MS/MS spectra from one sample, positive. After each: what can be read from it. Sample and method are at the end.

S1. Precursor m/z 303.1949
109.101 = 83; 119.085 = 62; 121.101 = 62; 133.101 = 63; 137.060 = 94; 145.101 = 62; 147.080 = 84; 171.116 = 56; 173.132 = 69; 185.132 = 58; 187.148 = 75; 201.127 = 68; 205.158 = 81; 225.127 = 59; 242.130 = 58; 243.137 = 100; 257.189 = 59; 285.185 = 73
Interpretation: Ion C19H27O3+, likely [M+H]+ of C19H26O3; structure open. Estimated probability 0.85. tR 9.7 min.
Peaks: m/z 109.101 C8H13+ loss of C11H14O3 | m/z 119.085 C9H11+ loss of C10H16O3 | m/z 121.101 C9H13+ loss of C10H14O3 | m/z 133.101 C10H13+ loss of C9H14O3 | m/z 137.060 C8H9O2+ loss of C11H18O | m/z 145.101 C11H13+ loss of C8H14O3 | m/z 147.080 C10H11O+ loss of C9H16O2 | m/z 171.116 C13H15+ loss of C6H12O3 | m/z 173.132 C13H17+ loss of C6H10O3 | m/z 185.132 C14H17+ loss of C5H10O3 | m/z 187.148 C14H19+ loss of C5H8O3 | m/z 201.127 C14H17O+ loss of C5H10O2 | m/z 205.158 C14H21O+ loss of C5H6O2 | m/z 225.127 C16H17O+ loss of C3H10O2 | m/z 242.130 C16H18O2+• | m/z 243.137 C16H19O2+ loss of C3H8O | m/z 257.189 C18H25O+ loss of CH2O2 | m/z 285.185 C19H25O2+ loss of H2O

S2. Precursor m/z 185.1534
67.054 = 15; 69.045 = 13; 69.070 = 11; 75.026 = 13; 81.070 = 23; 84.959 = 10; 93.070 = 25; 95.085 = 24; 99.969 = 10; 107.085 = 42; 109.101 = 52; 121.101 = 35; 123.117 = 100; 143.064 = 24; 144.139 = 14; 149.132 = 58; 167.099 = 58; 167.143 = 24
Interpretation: Ion C11H21O2+, likely [M+H]+ of C11H20O2; structure open. Estimated probability 0.98. tR 9.9 min.
Peaks: m/z 67.054 C5H7+ loss of C6H14O2 | m/z 69.070 C5H9+ loss of C6H12O2 | m/z 81.070 C6H9+ loss of C5H12O2 | m/z 93.070 C7H9+ loss of C4H12O2 | m/z 95.085 C7H11+ loss of C4H10O2 | m/z 107.085 C8H11+ loss of C3H10O2 | m/z 109.101 C8H13+ loss of C3H8O2 | m/z 121.101 C9H13+ loss of C2H8O2 | m/z 123.117 C9H15+ loss of C2H6O2 | m/z 149.132 C11H17+ loss of 2 H2O | m/z 167.143 C11H19O+ loss of H2O

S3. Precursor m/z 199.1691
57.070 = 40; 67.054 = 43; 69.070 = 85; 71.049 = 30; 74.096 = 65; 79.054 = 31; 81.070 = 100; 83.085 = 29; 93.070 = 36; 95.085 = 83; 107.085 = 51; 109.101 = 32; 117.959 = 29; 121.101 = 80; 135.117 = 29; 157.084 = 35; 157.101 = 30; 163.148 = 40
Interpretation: Ion C12H23O2+, likely [M+H]+ of C12H22O2; structure open. Estimated probability 0.92. tR 10.0 min.
Peaks: m/z 57.070 C4H9+ loss of C8H14O2 | m/z 67.054 C5H7+ loss of C7H16O2 | m/z 69.070 C5H9+ loss of C7H14O2 | m/z 71.049 C4H7O+ loss of C8H16O | m/z 79.054 C6H7+ loss of C6H16O2 | m/z 81.070 C6H9+ loss of C6H14O2 | m/z 83.085 C6H11+ loss of C6H12O2 | m/z 93.070 C7H9+ loss of C5H14O2 | m/z 95.085 C7H11+ loss of C5H12O2 | m/z 107.085 C8H11+ loss of C4H12O2 | m/z 109.101 C8H13+ loss of C4H10O2 | m/z 121.101 C9H13+ loss of C3H10O2 | m/z 135.117 C10H15+ loss of C2H8O2 | m/z 163.148 C12H19+ loss of 2 H2O

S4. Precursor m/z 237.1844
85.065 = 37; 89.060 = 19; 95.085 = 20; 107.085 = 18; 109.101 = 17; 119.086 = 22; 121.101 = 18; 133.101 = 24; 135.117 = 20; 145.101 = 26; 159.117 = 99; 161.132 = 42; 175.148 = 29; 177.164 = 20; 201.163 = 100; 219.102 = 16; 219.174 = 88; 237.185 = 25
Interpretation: Ion formula C15H25O2+; adduct and structure open. Likely class: Prenol lipids. Estimated probability 0.99. tR 9.7 min.
Peaks: m/z 85.065 C5H9O+ loss of C10H16O | m/z 95.085 C7H11+ loss of C8H14O2 | m/z 107.085 C8H11+ loss of C7H14O2 | m/z 109.101 C8H13+ loss of C7H12O2 | m/z 119.086 C9H11+ loss of C6H14O2 | m/z 121.101 C9H13+ loss of C6H12O2 | m/z 133.101 C10H13+ loss of C5H12O2 | m/z 135.117 C10H15+ loss of C5H10O2 | m/z 159.117 C12H15+ loss of C3H10O2 | m/z 161.132 C12H17+ loss of C3H8O2 | m/z 175.148 C13H19+ loss of C2H6O2 | m/z 177.164 C13H21+ loss of C2H4O2 | m/z 201.163 C15H21+ loss of 2 H2O | m/z 219.174 C15H23O+ loss of H2O | m/z 237.185 C15H25O2+ precursor

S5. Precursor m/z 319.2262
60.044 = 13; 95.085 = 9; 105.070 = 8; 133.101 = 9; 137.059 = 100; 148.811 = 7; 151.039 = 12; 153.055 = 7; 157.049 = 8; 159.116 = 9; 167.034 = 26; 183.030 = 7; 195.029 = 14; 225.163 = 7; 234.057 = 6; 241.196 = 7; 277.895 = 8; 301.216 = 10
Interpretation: Ion formula C20H31O3+; adduct and structure open. Estimated probability 0.96. tR 9.8 min.
Peaks: m/z 95.085 C7H11+ | m/z 105.070 C8H9+ | m/z 133.101 C10H13+ loss of C10H18O3 | m/z 137.059 C8H9O2+ loss of C12H22O | m/z 151.039 C8H7O3+ loss of C12H24 | m/z 153.055 C8H9O3+ loss of C12H22 | m/z 159.116 C12H15+ loss of C8H16O3 | m/z 225.163 C17H21+ loss of C3H10O3 | m/z 241.196 C18H25+ loss of C2H6O3 | m/z 301.216 C20H29O2+ loss of H2O

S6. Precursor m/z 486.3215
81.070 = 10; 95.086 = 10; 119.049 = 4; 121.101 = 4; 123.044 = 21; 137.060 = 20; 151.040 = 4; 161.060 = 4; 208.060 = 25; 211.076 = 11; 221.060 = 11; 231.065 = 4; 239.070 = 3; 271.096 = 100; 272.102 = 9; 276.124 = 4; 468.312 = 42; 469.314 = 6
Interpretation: Ion formula probably C29H44NO5+. Estimated probability 0.80. tR 10.0 min.
Peaks: m/z 81.070 C6H9+ | m/z 95.086 C7H11+ | m/z 121.101 C9H13+ | m/z 123.044 C7H7O2+ | m/z 137.060 C8H9O2+ | m/z 208.060 C10H10NO4+ | m/z 211.076 C14H11O2+ | m/z 221.060 C15H9O2+ | m/z 271.096 C16H15O4+ | m/z 468.312 C29H42NO4+ loss of H2O

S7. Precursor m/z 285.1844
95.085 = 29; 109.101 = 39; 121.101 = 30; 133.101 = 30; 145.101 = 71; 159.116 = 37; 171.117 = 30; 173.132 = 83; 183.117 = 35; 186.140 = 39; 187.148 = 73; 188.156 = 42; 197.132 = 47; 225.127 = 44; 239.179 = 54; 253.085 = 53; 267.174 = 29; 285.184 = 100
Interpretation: Ion formula C19H25O2+; adduct and structure open. Estimated probability 1.00. Co-elutes with S1, which gives this ion as a fragment: possibly formed in the source. tR 9.7 min.
Peaks: m/z 95.085 C7H11+ loss of C12H14O2 | m/z 109.101 C8H13+ loss of C11H12O2 | m/z 121.101 C9H13+ loss of C10H12O2 | m/z 133.101 C10H13+ loss of C9H12O2 | m/z 145.101 C11H13+ loss of C8H12O2 | m/z 159.116 C12H15+ loss of C7H10O2 | m/z 171.117 C13H15+ loss of C6H10O2 | m/z 173.132 C13H17+ loss of C6H8O2 | m/z 183.117 C14H15+ loss of C5H10O2 | m/z 186.140 C14H18+• | m/z 187.148 C14H19+ loss of C5H6O2 | m/z 188.156 C14H20+• | m/z 197.132 C15H17+ loss of C4H8O2 | m/z 225.127 C16H17O+ loss of C3H8O | m/z 239.179 C18H23+ loss of CH2O2 | m/z 267.174 C19H23O+ loss of H2O | m/z 285.184 C19H25O2+ precursor

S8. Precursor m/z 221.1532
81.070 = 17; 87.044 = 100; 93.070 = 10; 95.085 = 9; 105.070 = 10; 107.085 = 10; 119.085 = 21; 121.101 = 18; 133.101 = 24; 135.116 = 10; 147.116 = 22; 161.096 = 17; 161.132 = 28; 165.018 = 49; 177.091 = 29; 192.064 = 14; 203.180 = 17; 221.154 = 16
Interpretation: Ion formula C14H21O2+; adduct and structure open. Estimated probability 1.00. tR 9.9 min.
Peaks: m/z 81.070 C6H9+ loss of C8H12O2 | m/z 87.044 C4H7O2+ loss of C10H14 | m/z 93.070 C7H9+ loss of C7H12O2 | m/z 95.085 C7H11+ loss of C7H10O2 | m/z 105.070 C8H9+ loss of C6H12O2 | m/z 107.085 C8H11+ loss of C6H10O2 | m/z 119.085 C9H11+ loss of C5H10O2 | m/z 121.101 C9H13+ loss of C5H8O2 | m/z 133.101 C10H13+ loss of C4H8O2 | m/z 135.116 C10H15+ loss of C4H6O2 | m/z 147.116 C11H15+ loss of C3H6O2 | m/z 161.096 C11H13O+ loss of C3H8O | m/z 161.132 C12H17+ loss of C2H4O2 | m/z 177.091 C11H13O2+ loss of C3H8 | m/z 221.154 C14H21O2+ precursor

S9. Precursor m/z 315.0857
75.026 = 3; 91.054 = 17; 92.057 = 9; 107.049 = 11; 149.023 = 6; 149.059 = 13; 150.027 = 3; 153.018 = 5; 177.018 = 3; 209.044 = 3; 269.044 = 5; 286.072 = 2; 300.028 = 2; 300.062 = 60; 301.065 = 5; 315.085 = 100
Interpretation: Ion C17H15O6+, likely [M+H]+ of C17H14O6; structure open. Estimated probability 0.93. tR 9.9 min.
Peaks: m/z 91.054 C7H7+ | m/z 107.049 C7H7O+ | m/z 149.023 C8H5O3+ loss of C9H10O3 | m/z 149.059 C9H9O2+ loss of C8H6O4 | m/z 153.018 C7H5O4+ loss of C10H10O2 | m/z 177.018 C9H5O4+ loss of C8H10O2 | m/z 209.044 C10H9O5+ loss of C7H6O | m/z 269.044 C15H9O5+ loss of C2H6O | m/z 300.062 C16H12O6+• | m/z 315.085 C17H15O6+ precursor

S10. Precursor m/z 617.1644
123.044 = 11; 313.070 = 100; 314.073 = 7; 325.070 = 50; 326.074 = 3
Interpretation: Ion formula C33H29O12+; adduct and structure open. Estimated probability 0.95. tR 9.8 min.
Peaks: m/z 123.044 C7H7O2+ | m/z 313.070 C17H13O6+ | m/z 325.070 C18H13O6+

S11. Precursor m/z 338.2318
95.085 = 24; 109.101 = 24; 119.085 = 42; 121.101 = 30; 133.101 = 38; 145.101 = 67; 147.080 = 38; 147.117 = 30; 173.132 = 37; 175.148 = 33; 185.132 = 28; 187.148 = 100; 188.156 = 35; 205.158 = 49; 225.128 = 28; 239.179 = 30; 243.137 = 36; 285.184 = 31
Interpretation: Ion C19H32NO4+, likely [M+NH4]+ of C19H28O4; structure open. Estimated probability 0.97. tR 9.9 min.
Peaks: m/z 95.085 C7H11+ | m/z 109.101 C8H13+ | m/z 119.085 C9H11+ | m/z 121.101 C9H13+ | m/z 133.101 C10H13+ | m/z 145.101 C11H13+ loss of C8H19NO4 | m/z 147.080 C10H11O+ loss of C9H21NO3 | m/z 147.117 C11H15+ loss of C8H17NO4 | m/z 173.132 C13H17+ loss of C6H15NO4 | m/z 175.148 C13H19+ loss of C6H13NO4 | m/z 185.132 C14H17+ loss of C5H15NO4 | m/z 187.148 C14H19+ loss of C5H13NO4 | m/z 188.156 C14H20+• | m/z 205.158 C14H21O+ loss of C5H11NO3 | m/z 225.128 C16H17O+ loss of C3H15NO3 | m/z 239.179 C18H23+ loss of CH9NO4 | m/z 243.137 C16H19O2+ loss of C3H13NO2 | m/z 285.184 C19H25O2+ loss of 2 H2O + NH3

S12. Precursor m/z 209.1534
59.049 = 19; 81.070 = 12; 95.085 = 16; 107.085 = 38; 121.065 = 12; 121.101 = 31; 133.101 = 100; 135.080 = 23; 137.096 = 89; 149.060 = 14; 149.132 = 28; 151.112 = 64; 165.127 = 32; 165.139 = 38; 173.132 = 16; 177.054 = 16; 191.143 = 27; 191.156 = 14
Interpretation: Ion formula C13H21O2+; adduct and structure open. Estimated probability 1.00. tR 9.8 min.
Peaks: m/z 59.049 C3H7O+ loss of C10H14O | m/z 81.070 C6H9+ loss of C7H12O2 | m/z 95.085 C7H11+ loss of C6H10O2 | m/z 107.085 C8H11+ loss of C5H10O2 | m/z 121.065 C8H9O+ loss of C5H12O | m/z 121.101 C9H13+ loss of C4H8O2 | m/z 133.101 C10H13+ loss of C3H8O2 | m/z 135.080 C9H11O+ loss of C4H10O | m/z 137.096 C9H13O+ loss of C4H8O | m/z 149.132 C11H17+ loss of C2H4O2 | m/z 151.112 C10H15O+ loss of C3H6O | m/z 165.127 C11H17O+ loss of C2H4O | m/z 173.132 C13H17+ loss of 2 H2O | m/z 191.143 C13H19O+ loss of H2O

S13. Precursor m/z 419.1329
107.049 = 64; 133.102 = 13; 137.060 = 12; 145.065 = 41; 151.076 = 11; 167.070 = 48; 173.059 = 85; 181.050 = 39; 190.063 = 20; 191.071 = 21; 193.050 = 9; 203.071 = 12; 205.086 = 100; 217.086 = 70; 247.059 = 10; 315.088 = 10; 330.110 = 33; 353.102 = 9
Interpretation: Ion C21H23O9+, likely [M+H]+ of C21H22O9; structure open. Estimated probability 0.79. tR 9.7 min.
Peaks: m/z 107.049 C7H7O+ | m/z 133.102 C10H13+ | m/z 137.060 C8H9O2+ | m/z 145.065 C10H9O+ | m/z 151.076 C9H11O2+ | m/z 167.070 C9H11O3+ | m/z 173.059 C11H9O2+ | m/z 181.050 C9H9O4+ | m/z 191.071 C11H11O3+ | m/z 193.050 C10H9O4+ | m/z 203.071 C12H11O3+ | m/z 205.086 C12H13O3+ | m/z 217.086 C13H13O3+ | m/z 247.059 C13H11O5+ loss of C8H12O4 | m/z 315.088 C17H15O6+ loss of C4H8O3 | m/z 330.110 C18H18O6+• | m/z 353.102 C20H17O6+ loss of CH6O3

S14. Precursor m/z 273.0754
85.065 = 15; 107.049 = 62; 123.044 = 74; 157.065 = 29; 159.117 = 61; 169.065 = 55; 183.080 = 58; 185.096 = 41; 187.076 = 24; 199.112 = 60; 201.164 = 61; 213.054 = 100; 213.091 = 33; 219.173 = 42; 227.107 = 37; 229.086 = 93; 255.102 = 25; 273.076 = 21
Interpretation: Ion formula C15H13O5+; adduct and structure open. Estimated probability 0.98. tR 9.8 min.
Peaks: m/z 107.049 C7H7O+ loss of C8H6O4 | m/z 123.044 C7H7O2+ loss of C8H6O3 | m/z 157.065 C11H9O+ loss of C4H4O4 | m/z 169.065 C12H9O+ loss of C3H4O4 | m/z 183.080 C13H11O+ loss of C2H2O4 | m/z 185.096 C13H13O+ loss of C2O4 | m/z 187.076 C12H11O2+ loss of C3H2O3 | m/z 213.054 C13H9O3+ loss of C2H4O2 | m/z 229.086 C14H13O3+ loss of CO2 | m/z 273.076 C15H13O5+ precursor

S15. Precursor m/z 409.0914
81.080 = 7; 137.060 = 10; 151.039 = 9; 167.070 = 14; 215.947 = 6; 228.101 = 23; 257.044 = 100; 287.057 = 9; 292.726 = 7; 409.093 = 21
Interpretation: Unknown. tR 9.7 min.

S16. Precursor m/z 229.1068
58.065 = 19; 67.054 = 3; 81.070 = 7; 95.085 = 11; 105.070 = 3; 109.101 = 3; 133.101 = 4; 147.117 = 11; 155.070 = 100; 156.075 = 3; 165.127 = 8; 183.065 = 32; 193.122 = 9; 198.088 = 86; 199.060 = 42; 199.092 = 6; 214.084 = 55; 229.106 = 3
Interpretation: Ion C11H17O5+, likely [M+H]+ of C11H16O5; structure open. Estimated probability 0.99. tR 9.8 min.
Chance of each structure for C11H16O5 [M+H]+: 31% 1,2,3,4,5-Pentamethoxybenzene, COc1cc(OC)c(OC)c(OC)c1OC | 69% not listed
Peaks: m/z 81.070 C6H9+ loss of C5H8O5 | m/z 95.085 C7H11+ loss of C4H6O5 | m/z 155.070 C8H11O3+ loss of C3H6O2 | m/z 183.065 C9H11O4+ loss of C2H6O | m/z 198.088 C10H14O4+• | m/z 199.060 C9H11O5+ loss of C2H6 | m/z 214.084 C10H14O5+• | m/z 229.106 C11H17O5+ precursor

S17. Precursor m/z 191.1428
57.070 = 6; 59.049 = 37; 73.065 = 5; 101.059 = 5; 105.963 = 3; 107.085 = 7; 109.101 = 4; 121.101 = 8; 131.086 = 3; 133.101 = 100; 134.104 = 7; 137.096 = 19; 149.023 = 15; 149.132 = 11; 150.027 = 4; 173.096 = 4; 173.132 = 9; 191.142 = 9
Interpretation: Ion formula C13H19O+; adduct and structure open. Estimated probability 0.99. tR 9.6 min.
Peaks: m/z 57.070 C4H9+ loss of C9H10O | m/z 59.049 C3H7O+ loss of C10H12 | m/z 73.065 C4H9O+ loss of C9H10 | m/z 107.085 C8H11+ loss of C5H8O | m/z 109.101 C8H13+ loss of C5H6O | m/z 121.101 C9H13+ loss of C4H6O | m/z 133.101 C10H13+ loss of C3H6O | m/z 137.096 C9H13O+ loss of C4H6 | m/z 149.132 C11H17+ loss of C2H2O | m/z 173.132 C13H17+ loss of H2O | m/z 191.142 C13H19O+ precursor

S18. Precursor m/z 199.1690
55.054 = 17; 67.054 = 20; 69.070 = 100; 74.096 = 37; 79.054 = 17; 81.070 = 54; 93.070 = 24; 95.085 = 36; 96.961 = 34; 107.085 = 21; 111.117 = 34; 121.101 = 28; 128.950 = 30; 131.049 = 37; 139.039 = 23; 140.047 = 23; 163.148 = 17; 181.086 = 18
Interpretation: Ion formula C12H23O2+; adduct and structure open. Estimated probability 1.00. tR 9.7 min.
Peaks: m/z 55.054 C4H7+ loss of C8H16O2 | m/z 67.054 C5H7+ loss of C7H16O2 | m/z 69.070 C5H9+ loss of C7H14O2 | m/z 79.054 C6H7+ loss of C6H16O2 | m/z 81.070 C6H9+ loss of C6H14O2 | m/z 93.070 C7H9+ loss of C5H14O2 | m/z 95.085 C7H11+ loss of C5H12O2 | m/z 107.085 C8H11+ loss of C4H12O2 | m/z 111.117 C8H15+ loss of C4H8O2 | m/z 121.101 C9H13+ loss of C3H10O2 | m/z 163.148 C12H19+ loss of 2 H2O

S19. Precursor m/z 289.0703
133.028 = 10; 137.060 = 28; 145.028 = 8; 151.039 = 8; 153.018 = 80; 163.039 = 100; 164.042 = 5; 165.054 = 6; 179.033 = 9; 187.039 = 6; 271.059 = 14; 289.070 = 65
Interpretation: Level 2: Eriodictyol | C15H12O6 | [M+H]+ | C1(=O)CC(c2ccc(O)c(O)c2)Oc2cc(O)cc(O)c21 The spectrum does not separate it from 3-(3,4-Dihydroxyphenyl)-1-(2,4,6-trihydroxyphenyl)prop-2-en-1-one (O=C(C=Cc1ccc(O)c(O)c1)c1c(O)cc(O)cc1O). Compound class: Flavonoids. tR 9.9 min.
Peaks: m/z 133.028 C8H5O2+ loss of C7H8O4 | m/z 137.060 C8H9O2+ loss of C7H4O4 | m/z 145.028 C9H5O2+ loss of C6H8O4 | m/z 151.039 C8H7O3+ loss of C7H6O3 | m/z 153.018 C7H5O4+ loss of C8H8O2 | m/z 163.039 C9H7O3+ loss of C6H6O3 | m/z 179.033 C9H7O4+ loss of C6H6O2 | m/z 187.039 C11H7O3+ loss of C4H6O3 | m/z 271.059 C15H11O5+ loss of H2O | m/z 289.070 C15H13O6+ precursor

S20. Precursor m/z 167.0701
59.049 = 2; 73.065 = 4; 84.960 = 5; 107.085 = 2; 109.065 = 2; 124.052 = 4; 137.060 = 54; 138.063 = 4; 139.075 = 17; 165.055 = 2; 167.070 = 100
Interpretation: Ion formula C9H11O3+; adduct and structure open. Estimated probability 1.00. tR 9.9 min.
Peaks: m/z 137.060 C8H9O2+ loss of CH2O | m/z 139.075 C8H11O2+ loss of CO | m/z 167.070 C9H11O3+ precursor

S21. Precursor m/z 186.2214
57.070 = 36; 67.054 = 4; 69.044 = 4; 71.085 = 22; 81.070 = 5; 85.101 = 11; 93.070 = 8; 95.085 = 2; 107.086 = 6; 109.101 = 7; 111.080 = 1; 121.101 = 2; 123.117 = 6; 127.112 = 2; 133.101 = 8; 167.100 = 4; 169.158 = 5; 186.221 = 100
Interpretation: Ion formula C12H28N+; adduct and structure open. Likely class: Organonitrogen compounds. Estimated probability 1.00. tR 9.6 min.
Peaks: m/z 57.070 C4H9+ loss of C8H19N | m/z 71.085 C5H11+ loss of C7H17N | m/z 85.101 C6H13+ loss of C6H15N | m/z 186.221 C12H28N+ precursor

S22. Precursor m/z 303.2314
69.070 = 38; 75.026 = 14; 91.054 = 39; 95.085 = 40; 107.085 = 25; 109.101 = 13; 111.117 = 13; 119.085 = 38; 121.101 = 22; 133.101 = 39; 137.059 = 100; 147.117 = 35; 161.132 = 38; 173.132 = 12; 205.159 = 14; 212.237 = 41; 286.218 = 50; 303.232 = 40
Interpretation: Ion formula C20H31O2+; adduct and structure open. Estimated probability 1.00. tR 10.0 min.
Peaks: m/z 69.070 C5H9+ | m/z 91.054 C7H7+ | m/z 95.085 C7H11+ | m/z 107.085 C8H11+ loss of C12H20O2 | m/z 109.101 C8H13+ loss of C12H18O2 | m/z 111.117 C8H15+ loss of C12H16O2 | m/z 119.085 C9H11+ loss of C11H20O2 | m/z 121.101 C9H13+ loss of C11H18O2 | m/z 133.101 C10H13+ loss of C10H18O2 | m/z 137.059 C8H9O2+ loss of C12H22 | m/z 147.117 C11H15+ loss of C9H16O2 | m/z 161.132 C12H17+ loss of C8H14O2 | m/z 173.132 C13H17+ loss of C7H14O2 | m/z 205.159 C14H21O+ loss of C6H10O | m/z 303.232 C20H31O2+ precursor

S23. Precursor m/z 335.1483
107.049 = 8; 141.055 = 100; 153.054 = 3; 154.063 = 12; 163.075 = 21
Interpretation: Ion formula probably C18H23O6+. Estimated probability 0.73. tR 9.9 min.
Peaks: m/z 107.049 C7H7O+ | m/z 141.055 C7H9O3+ loss of C11H14O3 | m/z 154.063 C8H10O3+• | m/z 163.075 C10H11O2+ loss of C8H12O4

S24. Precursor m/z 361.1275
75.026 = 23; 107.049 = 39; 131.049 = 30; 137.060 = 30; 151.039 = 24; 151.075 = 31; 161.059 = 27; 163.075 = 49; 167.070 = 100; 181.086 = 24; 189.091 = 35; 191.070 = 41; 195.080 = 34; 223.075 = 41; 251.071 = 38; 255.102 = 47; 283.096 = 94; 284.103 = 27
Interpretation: Ion C19H21O7+, likely [M+H]+ of C19H20O7; structure open. Estimated probability 0.79. tR 9.6 min.
Peaks: m/z 107.049 C7H7O+ | m/z 131.049 C9H7O+ | m/z 137.060 C8H9O2+ | m/z 151.039 C8H7O3+ | m/z 151.075 C9H11O2+ | m/z 161.059 C10H9O2+ | m/z 163.075 C10H11O2+ loss of C9H10O5 | m/z 167.070 C9H11O3+ loss of C10H10O4 | m/z 181.086 C10H13O3+ loss of C9H8O4 | m/z 189.091 C12H13O2+ loss of C7H8O5 | m/z 191.070 C11H11O3+ loss of C8H10O4 | m/z 195.080 C14H11O+ loss of C5H10O6 | m/z 223.075 C15H11O2+ loss of C4H10O5 | m/z 251.071 C16H11O3+ loss of C3H10O4 | m/z 255.102 C16H15O3+ loss of C3H6O4 | m/z 283.096 C17H15O4+ loss of C2H6O3 | m/z 284.103 C17H16O4+•

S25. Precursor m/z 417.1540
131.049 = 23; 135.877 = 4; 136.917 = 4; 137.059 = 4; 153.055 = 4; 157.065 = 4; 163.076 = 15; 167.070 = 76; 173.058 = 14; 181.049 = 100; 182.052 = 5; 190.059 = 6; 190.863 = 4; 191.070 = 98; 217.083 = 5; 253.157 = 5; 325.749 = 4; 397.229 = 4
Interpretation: Ion formula C22H25O8+; adduct and structure open. Estimated probability 1.00. tR 9.9 min.
Peaks: m/z 131.049 C9H7O+ | m/z 157.065 C11H9O+ | m/z 163.076 C10H11O2+ | m/z 167.070 C9H11O3+ | m/z 173.058 C11H9O2+ | m/z 181.049 C9H9O4+ | m/z 191.070 C11H11O3+ | m/z 253.157 C18H21O+ loss of C4H4O7

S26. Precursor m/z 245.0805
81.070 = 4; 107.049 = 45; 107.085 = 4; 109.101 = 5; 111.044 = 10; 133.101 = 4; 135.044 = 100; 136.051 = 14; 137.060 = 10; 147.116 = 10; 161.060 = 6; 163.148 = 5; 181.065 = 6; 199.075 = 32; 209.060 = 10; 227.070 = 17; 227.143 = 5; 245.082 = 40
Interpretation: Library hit: piceatannol; C14H12O4; [M+H]+; Oc1cc(C=Cc2cc(O)cc(O)c2)ccc1O. Isomers are not excluded. Compound class: Phenylpropanoids and polyketides > Stilbenes. tR 9.8 min.
Peaks: m/z 107.049 C7H7O+ loss of C7H6O3 | m/z 111.044 C6H7O2+ loss of C8H6O2 | m/z 135.044 C8H7O2+ loss of C6H6O2 | m/z 136.051 C8H8O2+• | m/z 137.060 C8H9O2+ loss of C6H4O2 | m/z 161.060 C10H9O2+ loss of C4H4O2 | m/z 181.065 C13H9O+ loss of CH2O2 + H2O | m/z 199.075 C13H11O2+ loss of CH2O2 | m/z 209.060 C14H9O2+ loss of 2 H2O | m/z 227.070 C14H11O3+ loss of H2O | m/z 245.082 C14H13O4+ precursor

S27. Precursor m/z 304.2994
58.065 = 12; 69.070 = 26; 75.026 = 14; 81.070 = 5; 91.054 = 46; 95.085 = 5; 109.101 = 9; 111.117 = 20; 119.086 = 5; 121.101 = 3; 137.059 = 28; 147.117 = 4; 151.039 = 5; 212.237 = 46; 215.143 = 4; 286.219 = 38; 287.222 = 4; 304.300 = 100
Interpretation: [M]+ of C21H38N: Benzododecinium, CCCCCCCCCCCC[N+](C)(C)Cc1ccccc1, or an isomer much like it. Likely class: Benzene and substituted derivatives. Estimated probability 0.93. tR 9.9 min.
Chance of each structure for C21H38N [M]+: 48% Benzododecinium, CCCCCCCCCCCC[N+](C)(C)Cc1ccccc1 | 52% not listed
Peaks: m/z 58.065 C3H8N+ | m/z 69.070 C5H9+ | m/z 81.070 C6H9+ | m/z 91.054 C7H7+ | m/z 95.085 C7H11+ | m/z 109.101 C8H13+ loss of C13H25N | m/z 111.117 C8H15+ loss of C13H23N | m/z 119.086 C9H11+ loss of C12H27N | m/z 121.101 C9H13+ loss of C12H25N | m/z 147.117 C11H15+ loss of C10H23N | m/z 212.237 C14H30N+ loss of C7H8 | m/z 304.300 C21H38N+ precursor

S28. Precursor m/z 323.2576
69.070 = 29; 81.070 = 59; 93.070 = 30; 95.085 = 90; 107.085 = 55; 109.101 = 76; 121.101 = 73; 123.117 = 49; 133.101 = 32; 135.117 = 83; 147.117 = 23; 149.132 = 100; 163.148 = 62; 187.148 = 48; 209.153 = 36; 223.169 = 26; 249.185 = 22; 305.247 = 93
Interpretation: Ion C20H35O3+, likely [M+H]+ of C20H34O3; structure open. Estimated probability 0.78. tR 10.0 min.
Peaks: m/z 69.070 C5H9+ | m/z 81.070 C6H9+ | m/z 93.070 C7H9+ | m/z 95.085 C7H11+ | m/z 107.085 C8H11+ | m/z 109.101 C8H13+ | m/z 121.101 C9H13+ | m/z 123.117 C9H15+ | m/z 133.101 C10H13+ loss of C10H22O3 | m/z 135.117 C10H15+ loss of C10H20O3 | m/z 147.117 C11H15+ loss of C9H20O3 | m/z 149.132 C11H17+ loss of C9H18O3 | m/z 163.148 C12H19+ loss of C8H16O3 | m/z 209.153 C13H21O2+ loss of C7H14O | m/z 223.169 C14H23O2+ loss of C6H12O | m/z 249.185 C16H25O2+ loss of C4H10O | m/z 305.247 C20H33O2+ loss of H2O

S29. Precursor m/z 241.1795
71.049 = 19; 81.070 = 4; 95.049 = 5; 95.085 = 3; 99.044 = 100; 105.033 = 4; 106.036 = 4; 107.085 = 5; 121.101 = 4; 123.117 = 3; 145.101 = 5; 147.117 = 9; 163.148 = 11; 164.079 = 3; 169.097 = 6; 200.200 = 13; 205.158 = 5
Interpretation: Ion C14H25O3+, likely [M+H]+ of C14H24O3; structure open. Estimated probability 0.97. tR 10.0 min.
Peaks: m/z 71.049 C4H7O+ loss of C10H18O2 | m/z 81.070 C6H9+ loss of C8H16O3 | m/z 95.049 C6H7O+ loss of C8H18O2 | m/z 99.044 C5H7O2+ loss of C9H18O | m/z 105.033 C7H5O+ loss of C7H20O2 | m/z 107.085 C8H11+ loss of C6H14O3 | m/z 145.101 C11H13+ loss of C3H12O3 | m/z 147.117 C11H15+ loss of C3H10O3 | m/z 163.148 C12H19+ loss of C2H6O3 | m/z 205.158 C14H21O+ loss of 2 H2O

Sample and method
Listed for the study as a whole: Bacteria, Fungi
Acquired on: Q Exactive Plus
Preparation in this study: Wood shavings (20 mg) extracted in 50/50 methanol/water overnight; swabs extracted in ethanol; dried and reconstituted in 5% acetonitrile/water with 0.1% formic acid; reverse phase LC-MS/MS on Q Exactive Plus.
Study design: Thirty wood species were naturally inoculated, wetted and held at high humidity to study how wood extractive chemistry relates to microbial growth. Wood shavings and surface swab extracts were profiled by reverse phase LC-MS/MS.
Material: wood shavings extract
Method: reverse phase LC-MS/MS, Q Exactive Plus
Extract: 50% methanol soak
Project: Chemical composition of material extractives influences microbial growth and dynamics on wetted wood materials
Keywords: metabolomics, built environment, wood
